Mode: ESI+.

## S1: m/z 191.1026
82.0652 (10, C5H8N+ (C2H7NO4 lost)), 84.0444 (3), 84.0808 (4, C5H10N+ (C2H5NO4 lost)), 100.0757 (4), 102.0549 (11, C4H8NO2+ (C3H7NO2 lost)), 115.0866 (22, C5H11N2O+ (C2H4O3 lost)), 116.0706 (12, C5H10NO2+ (C2H5NO2 lost)), 116.9662 (6), 118.0862 (40, C5H12NO2+ (C2H3NO2 lost)), 120.0655 (69, C4H10NO3+ (C3H5NO lost)), 128.0706 (100, C6H10NO2+ (CH5NO2 lost)), 130.0499 (14, C5H8NO3+ (C2H7NO lost)), 139.9821 (9), 156.0656 (4), 167.9768 (11), 173.0918 (26, C7H13N2O3+ (H2O lost)), 173.1284 (12), 174.0761 (19, C7H12NO4+ (NH3 lost)), 191.1028 (24, C7H15N2O4+ precursor)
Result: C7H15N2O4+; most likely C7H14N2O4 as [M+H]+. No structure assigned. Eluted at 59 s.
Possible structures for C7H14N2O4 [M+H]+ (probability): alanyl-threonine, CC(N)C(=O)NC(C(=O)O)C(C)O, p=0.16 | none of these, p=0.84

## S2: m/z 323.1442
84.0445 (18, C4H6NO+), 84.0810 (35, C5H10N+), 86.9616 (4), 96.0444 (6, C5H6NO+), 97.0285 (5, C5H5O2+), 98.0596 (4, C5H8NO+), 100.0758 (4, C5H10NO+), 101.9956 (4), 103.0290 (6), 103.1239 (4), 116.9409 (4), 118.0863 (5, C5H12NO2+), 126.0548 (26, C6H8NO2+ (C6H15NO6 lost)), 129.1024 (7, C6H13N2O+ (C6H10O7 lost)), 130.0859 (8, C6H12NO2+ (C6H11NO6 lost)), 138.0555 (5, C7H8NO2+ (C5H15NO6 lost)), 147.1123 (7, C6H15N2O2+ (C6H8O6 lost)), 162.0760 (37, C6H12NO4+ (C6H11NO4 lost)), 168.0657 (6, C8H10NO3+ (C4H13NO5 lost)), 186.0762 (29, C8H12NO4+ (C4H11NO4 lost)), 204.0864 (100, C8H14NO5+ (C4H9NO3 lost)), 248.9000 (6), 266.9088 (7), 269.1131 (7, C12H17N2O5+ (3 H2O lost)), 287.1235 (22, C12H19N2O6+ (2 H2O lost)), 287.1577 (5), 298.1783 (4), 298.2213 (5), 305.1342 (80, C12H21N2O7+ (H2O lost)), 323.1438 (37, C12H23N2O8+ precursor)
Result: C12H23N2O8+; most likely C12H22N2O8 as [M+H]+. No structure assigned. Eluted at 60 s.
Possible structures (probability): 3-O-(N-acetyl-glucosaminyl)-threonine, CC(=O)NC1C(OC(C)C(N)C(=O)O)OC(CO)C(O)C1O as [M+H]+, p=0.15 | CC(=O)NC1C(OCCOOC=CN)OC(CO)C(O)C1O as [M+H]+, p=0.12 | Glycan Chitobiose, NC1C(OC2C(CO)OC(O)C(N)C2O)OC(CO)C(O)C1O as [M+H-H2O]+, p=0.03 | none of these, p=0.70

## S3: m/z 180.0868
80.0497 (15, C5H6N+ (CH8O5 lost)), 81.0337 (8, C5H5O+ (CH9NO4 lost)), 84.0448 (4), 84.0811 (4), 85.0285 (10, C4H5O2+ (C2H9NO3 lost)), 97.0286 (4), 98.0601 (69, C5H8NO+ (CH6O4 lost)), 99.0441 (89, C5H7O2+ (CH7NO3 lost)), 114.0551 (4, C5H8NO2+ (CH6O3 lost)), 116.0706 (48, C5H10NO2+ (CH2O2 + H2O lost)), 117.0546 (100, C5H9O3+ (CH5NO2 lost)), 126.0550 (11, C6H8NO2+ (3 H2O lost)), 127.0388 (9, C6H7O3+ (2 H2O + NH3 lost)), 134.0812 (62, C5H12NO3+ (CH2O2 lost)), 135.0665 (6), 144.0656 (21, C6H10NO3+ (2 H2O lost)), 145.0497 (5, C6H9O4+ (H2O + NH3 lost)), 162.0765 (22, C6H12NO4+ (H2O lost)), 180.0874 (99, C6H14NO5+ precursor)
Result: Composition C6H14NO5+; not identified further. Eluted at 62 s.

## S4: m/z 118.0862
76.0395 (5, C2H6NO2+ (C3H6 lost)), 76.0759 (13, C3H10NO+ (C2H2O lost)), 82.0653 (1), 83.0492 (2, C5H7O+ (H2O + NH3 lost)), 100.0756 (6, C5H10NO+ (H2O lost)), 100.1120 (16), 101.0345 (4), 101.0597 (18, C5H9O2+ (NH3 lost)), 101.0835 (1), 118.0862 (100, C5H12NO2+ precursor)
Result: Composition C5H12NO2+; not identified further. Eluted at 62 s.

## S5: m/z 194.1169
84.0809 (7, C5H10N+ (C6H6O2 lost)), 86.0966 (2, C5H12N+ (C6H4O2 lost)), 107.0492 (5, C7H7O+ (C4H9NO lost)), 129.1021 (3), 135.0441 (54, C8H7O2+ (C3H9N lost)), 141.9703 (5), 142.9782 (7), 148.0964 (3), 170.9728 (11), 176.0927 (2), 194.1173 (100, C11H16NO2+ precursor)
Result: Composition C11H16NO2+; not identified further. Eluted at 63 s.
Possible structures for C11H16NO2 [M]+ (probability): (4-carboxyphenyl)methyl-trimethylazanium, C[N+](C)(C)Cc1ccc(C(=O)O)cc1, p=0.15 | C[N+](C)(C)CC(=O)c1ccc(O)cc1 (in silico), p=0.07 | none of these, p=0.78

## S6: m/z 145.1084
86.0601 (100, C4H8NO+ (CH5N3 lost)), 99.0440 (9), 100.0756 (3), 121.9661 (14), 122.0192 (6), 128.0818 (31, C5H10N3O+ (NH3 lost)), 145.1083 (23, C5H13N4O+ precursor)
Result: C5H13N4O+; most likely C5H12N4O as [M+H]+. No structure assigned. Eluted at 64 s.
Possible structures for C5H12N4O [M+H]+ (probability): 4-guanidinobutanamide, NC(=O)CCCN=C(N)N, p=0.46 | 4-(hydrazinylmethylideneamino)butanamide, NN=CNCCCC(N)=O, p=0.06 | N-[3-(diaminomethylideneamino)propyl]formamide, NC(N)=NCCCNC=O, p=0.04 | none of these, p=0.44

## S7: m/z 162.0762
80.0497 (17, C5H6N+ (CH6O4 lost)), 81.0336 (5, C5H5O+ (CH7NO3 lost)), 82.0653 (5, C5H8N+ (CH4O4 lost)), 84.0445 (21, C4H6NO+ (C2H6O3 lost)), 84.0807 (3, C5H10N+ (CH2O4 lost)), 84.9598 (16), 85.0286 (5, C4H5O2+ (C2H7NO2 lost)), 85.0648 (3, C5H9O+ (CH3NO3 lost)), 86.0602 (2, C4H8NO+ (C2H4O3 lost)), 96.0443 (2, C5H6NO+ (CH6O3 lost)), 97.0285 (5, C5H5O2+ (CH7NO2 lost)), 98.0601 (26, C5H8NO+ (CH2O2 + H2O lost)), 99.0439 (2, C5H7O2+ (CH5NO2 lost)), 99.0680 (4), 102.0550 (52, C4H8NO2+ (C2H4O2 lost)), 102.0913 (5), 102.9704 (4), 109.0286 (2, C6H5O2+ (2 H2O + NH3 lost)), 114.9563 (8), 115.9632 (5), 115.9703 (2), 116.0706 (22, C5H10NO2+ (CH2O2 lost)), 116.1070 (4), 116.9719 (17), 117.9797 (16), 118.0497 (2, C4H8NO3+ (C2H4O lost)), 120.0656 (2, C4H10NO3+ (C2H2O lost)), 126.0551 (7, C6H8NO2+ (2 H2O lost)), 126.0912 (2), 127.0393 (3, C6H7O3+ (H2O + NH3 lost)), 132.9669 (5), 138.9859 (6), 144.0656 (24, C6H10NO3+ (H2O lost)), 144.1024 (2), 144.1384 (2), 162.0762 (100, C6H12NO4+ precursor)
Result: Composition C6H12NO4+; not identified further. Co-elutes with S3, which gives this ion as a fragment: possibly formed in the source. Eluted at 64 s.

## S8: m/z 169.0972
80.0497 (3, C5H6N+ (C3H7NO2 lost)), 82.0653 (23, C5H8N+ (C3H5NO2 lost)), 83.0493 (7, C5H7O+ (C3H6N2O lost)), 83.0604 (4, C4H7N2+ (C4H6O2 lost)), 84.0445 (5, C4H6NO+ (C4H7NO lost)), 86.0601 (2, C4H8NO+ (C4H5NO lost)), 96.0808 (1), 97.0761 (3, C5H9N2+ (C3H4O2 lost)), 98.0600 (1), 109.0760 (3, C6H9N2+ (C2H4O2 lost)), 110.0600 (14, C6H8NO+ (C2H5NO lost)), 111.0440 (1), 123.0916 (11, C7H11N2+ (CH2O2 lost)), 124.0063 (3), 124.0631 (17, C6H8N2O+•), 125.0709 (34, C6H9N2O+ (C2H4O lost)), 127.0864 (1), 128.0705 (2, C6H10NO2+ (C2H3N lost)), 151.0866 (42, C8H11N2O+ (H2O lost)), 169.0971 (100, C8H13N2O2+ precursor)
Result: Composition C8H13N2O2+; not identified further. Likely class: Diazines. Eluted at 65 s.
